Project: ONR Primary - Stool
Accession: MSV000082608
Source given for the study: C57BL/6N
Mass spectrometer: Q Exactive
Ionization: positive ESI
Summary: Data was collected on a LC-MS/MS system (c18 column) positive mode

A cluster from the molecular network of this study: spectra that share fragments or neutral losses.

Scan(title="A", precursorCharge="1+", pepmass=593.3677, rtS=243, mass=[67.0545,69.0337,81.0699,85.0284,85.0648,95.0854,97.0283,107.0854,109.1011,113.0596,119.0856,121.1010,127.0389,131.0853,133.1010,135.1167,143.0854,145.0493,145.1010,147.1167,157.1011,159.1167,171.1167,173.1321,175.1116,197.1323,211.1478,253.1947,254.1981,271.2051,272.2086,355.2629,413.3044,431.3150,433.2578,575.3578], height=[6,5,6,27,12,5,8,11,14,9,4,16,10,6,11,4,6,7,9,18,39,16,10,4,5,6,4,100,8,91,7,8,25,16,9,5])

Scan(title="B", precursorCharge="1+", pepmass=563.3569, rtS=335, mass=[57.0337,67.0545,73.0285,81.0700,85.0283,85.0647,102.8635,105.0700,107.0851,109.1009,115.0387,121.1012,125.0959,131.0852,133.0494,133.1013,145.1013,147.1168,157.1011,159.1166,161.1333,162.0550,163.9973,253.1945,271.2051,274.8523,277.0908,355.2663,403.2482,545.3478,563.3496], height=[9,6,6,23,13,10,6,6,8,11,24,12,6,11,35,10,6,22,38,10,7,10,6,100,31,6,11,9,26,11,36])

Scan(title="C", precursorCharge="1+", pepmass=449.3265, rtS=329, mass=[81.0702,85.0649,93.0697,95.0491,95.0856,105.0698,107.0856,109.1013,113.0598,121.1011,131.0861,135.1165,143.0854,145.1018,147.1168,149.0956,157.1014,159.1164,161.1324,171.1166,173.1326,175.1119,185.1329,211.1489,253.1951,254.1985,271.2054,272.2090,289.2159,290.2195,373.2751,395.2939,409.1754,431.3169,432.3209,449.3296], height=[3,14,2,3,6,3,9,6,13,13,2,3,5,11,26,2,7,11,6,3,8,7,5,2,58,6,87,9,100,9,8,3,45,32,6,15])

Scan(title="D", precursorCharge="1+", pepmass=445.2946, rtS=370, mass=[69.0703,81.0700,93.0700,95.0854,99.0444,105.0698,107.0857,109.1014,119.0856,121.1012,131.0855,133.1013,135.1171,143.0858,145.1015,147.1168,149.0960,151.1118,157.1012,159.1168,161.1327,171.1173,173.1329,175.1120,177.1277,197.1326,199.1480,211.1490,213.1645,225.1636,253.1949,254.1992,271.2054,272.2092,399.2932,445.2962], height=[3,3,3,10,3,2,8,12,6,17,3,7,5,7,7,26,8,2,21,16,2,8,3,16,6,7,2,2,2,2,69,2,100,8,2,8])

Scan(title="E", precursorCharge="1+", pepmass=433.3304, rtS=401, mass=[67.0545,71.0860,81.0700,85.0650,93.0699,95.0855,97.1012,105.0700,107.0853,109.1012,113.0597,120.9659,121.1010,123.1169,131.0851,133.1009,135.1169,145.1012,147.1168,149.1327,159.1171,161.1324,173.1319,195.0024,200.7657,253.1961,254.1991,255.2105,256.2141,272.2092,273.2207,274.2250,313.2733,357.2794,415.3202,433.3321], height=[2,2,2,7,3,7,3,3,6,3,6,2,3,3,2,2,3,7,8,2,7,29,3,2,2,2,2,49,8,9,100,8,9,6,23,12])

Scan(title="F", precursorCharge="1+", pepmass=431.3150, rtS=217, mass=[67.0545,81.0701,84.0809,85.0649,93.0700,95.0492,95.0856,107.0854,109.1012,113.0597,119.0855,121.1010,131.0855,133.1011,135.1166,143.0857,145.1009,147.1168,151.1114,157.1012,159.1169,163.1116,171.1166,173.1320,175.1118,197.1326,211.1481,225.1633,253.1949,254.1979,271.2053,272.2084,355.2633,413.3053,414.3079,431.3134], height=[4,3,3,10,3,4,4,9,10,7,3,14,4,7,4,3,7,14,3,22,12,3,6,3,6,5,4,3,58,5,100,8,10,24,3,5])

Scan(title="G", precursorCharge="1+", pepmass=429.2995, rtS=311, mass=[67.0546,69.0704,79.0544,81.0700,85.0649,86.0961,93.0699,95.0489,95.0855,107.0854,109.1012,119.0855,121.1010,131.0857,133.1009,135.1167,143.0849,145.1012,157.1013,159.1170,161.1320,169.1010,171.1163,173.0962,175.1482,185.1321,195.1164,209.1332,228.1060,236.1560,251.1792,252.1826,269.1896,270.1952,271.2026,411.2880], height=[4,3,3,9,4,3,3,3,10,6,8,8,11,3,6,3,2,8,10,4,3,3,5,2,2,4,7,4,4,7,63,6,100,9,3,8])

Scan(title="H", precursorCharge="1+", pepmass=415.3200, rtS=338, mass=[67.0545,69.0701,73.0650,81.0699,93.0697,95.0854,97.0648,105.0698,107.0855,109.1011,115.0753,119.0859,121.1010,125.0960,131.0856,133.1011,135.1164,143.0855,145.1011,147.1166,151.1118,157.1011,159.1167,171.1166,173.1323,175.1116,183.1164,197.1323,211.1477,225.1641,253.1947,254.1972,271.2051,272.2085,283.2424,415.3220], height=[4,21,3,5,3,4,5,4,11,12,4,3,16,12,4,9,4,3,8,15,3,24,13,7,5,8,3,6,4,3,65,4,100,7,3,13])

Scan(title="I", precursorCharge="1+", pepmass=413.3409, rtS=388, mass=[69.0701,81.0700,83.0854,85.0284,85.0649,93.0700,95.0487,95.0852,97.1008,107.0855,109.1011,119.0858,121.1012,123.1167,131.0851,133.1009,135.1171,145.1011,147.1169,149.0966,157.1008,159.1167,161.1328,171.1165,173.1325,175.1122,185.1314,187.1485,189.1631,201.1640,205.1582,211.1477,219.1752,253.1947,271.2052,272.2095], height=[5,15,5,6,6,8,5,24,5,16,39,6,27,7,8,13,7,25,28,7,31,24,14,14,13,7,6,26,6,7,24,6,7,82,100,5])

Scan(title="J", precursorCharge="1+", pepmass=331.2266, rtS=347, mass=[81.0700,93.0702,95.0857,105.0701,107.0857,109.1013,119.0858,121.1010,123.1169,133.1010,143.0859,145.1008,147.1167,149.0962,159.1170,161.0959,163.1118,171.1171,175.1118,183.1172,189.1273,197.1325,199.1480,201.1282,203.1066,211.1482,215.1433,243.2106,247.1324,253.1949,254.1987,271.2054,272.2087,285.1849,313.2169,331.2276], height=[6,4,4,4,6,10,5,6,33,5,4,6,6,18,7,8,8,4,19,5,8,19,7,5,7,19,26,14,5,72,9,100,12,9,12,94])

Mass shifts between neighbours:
H to F: +15.9950, +O
I to H: +1.9791, +O -CH2
F to A: +162.0527, +C6H10O5
G to F: +2.0155, +H2
F to D: +13.9796, +O -H2
F to E: +2.0154, +H2
F to C: +18.0115, +H2O
J to F: +100.0884, +C6H12O
B to A: +30.0108, +CH2O

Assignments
H: diosgenin, C27H42O3, [M+H]+, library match (level 2). SMILES C1C2=CCC3C(CCC4(C)C3CC3OC5(CCC(C)CO5)C(C)C34)C2(C)CCC1O. Compound class: Lipids and lipid-like molecules > Prenol lipids.
F: Fragments: 271.2053 C19H27O+, 253.1949 C19H25+, 157.1012 C12H13+, 121.1010 C9H13+. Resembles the [M+H]+ spectrum of diosgenin (CC1CCC2(OC1)OC1CC3C4CC=C5CC(O)CCC5(C)C4CCC3(C)C1C2C, m/z 415.3207); the precursor differs by +O. Formula C27H42O4, [M+H]+. Suggests an extra oxygen (hydroxylated or oxidized form). Treat the relationship as a lead only.
I: Fragment formulas: 271.2052 C19H27O+, 253.1947 C19H25+, 157.1008 C12H13+, 109.1011 C8H13+. Likely formula C28H44O2 ([M+H]+, ion C28H45O2+). Class: Steroids and steroid derivatives. Estimated probability 0.72.
A: Likely formula C33H52O9 ([M+H]+, ion C33H53O9+). Class: Steroids and steroid derivatives.
G: The ion is C27H41O4+. Class: Steroids and steroid derivatives.
D: Main product ions: 271.2054 C19H27O+, 253.1949 C19H25+, 157.1012 C12H13+, 147.1168 C11H15+. Likely formula C27H40O5 ([M+H]+, ion C27H41O5+). Class: Steroids and steroid derivatives. Estimated probability 0.94.
E: The ion is C27H45O4+.
C: Likely formula C27H44O5 ([M+H]+, ion C27H45O5+). Class: Steroids and steroid derivatives.
J: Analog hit: 7-hydroxy-1,4a-dimethyl-9-oxo-7-propan-2-yl-2,3,4,4b,5,6,10,10a-octahydrophenanthrene-1-carboxylic acid | CC(C)C1(O)C=C2C(=O)CC3C(C)(C(=O)O)CCCC3(C)C2CC1 | [M+H-H2O]+ | delta +14.0157 | +CH2. Ion formula C21H31O3+. Suggests one more CH2 (methylated form or homolog). The formula is firmer than the structure.
B: Assigned ions: 253.1945 C19H25+, 157.1011 C12H13+, 133.0494 C5H9O4+. Level 4: C32H51O8+.
